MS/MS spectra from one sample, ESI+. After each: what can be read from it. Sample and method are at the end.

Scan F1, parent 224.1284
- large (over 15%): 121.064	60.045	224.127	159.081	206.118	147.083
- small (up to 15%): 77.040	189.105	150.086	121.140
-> The ion is C12H18NO3+. tR 832 s.
Peak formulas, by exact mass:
  m/z 60.045 C2H6NO+ (loss of C10H12O2)
  m/z 77.040 C6H5+ (loss of C6H13NO3)
  m/z 121.064 C8H9O+ (loss of C4H9NO2)
  m/z 159.081 C11H11O+ (loss of CH7NO2)
  m/z 206.118 C12H16NO2+ (loss of H2O)
  m/z 224.127 C12H18NO3+ precursor

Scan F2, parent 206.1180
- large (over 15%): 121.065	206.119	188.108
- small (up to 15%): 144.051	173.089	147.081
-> The ion is C12H16NO2+. tR 833 s.
Peak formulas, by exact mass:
  m/z 121.065 C8H9O+ (loss of C4H7NO)
  m/z 147.081 C10H11O+ (loss of C2H5NO)
  m/z 188.108 C12H14NO+ (loss of H2O)
  m/z 206.119 C12H16NO2+ precursor

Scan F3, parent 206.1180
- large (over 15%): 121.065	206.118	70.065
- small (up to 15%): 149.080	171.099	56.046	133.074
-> Ion C12H16NO2+, likely [M+H]+ of C12H15NO2; structure open. tR 835 s.
Peak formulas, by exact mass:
  m/z 70.065 C4H8N+ (loss of C8H8O2)
  m/z 121.065 C8H9O+ (loss of C4H7NO)
  m/z 206.118 C12H16NO2+ precursor
Ranked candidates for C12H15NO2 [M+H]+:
  0.42 1-[(4-methoxyphenyl)methyl]pyrrolidin-2-one, COc1ccc(CN2CCCC2=O)cc1
  0.58 other

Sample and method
Organism: Streptomyces sp.
Mass spectrometer: 6530A Q-TOF LC/MS
Preparation in this study: Bacterial extracts at 300 ng/uL, 2 uL injection, reverse phase C18 LC, positive electrospray ionization on an Agilent 6530A Q-TOF.
Sample metadata: strain: CC228A; latitude and longitude as deposited: 26.59 N, 102.03 W
Data set: Mexican Actinobacterial Isolates
Accession: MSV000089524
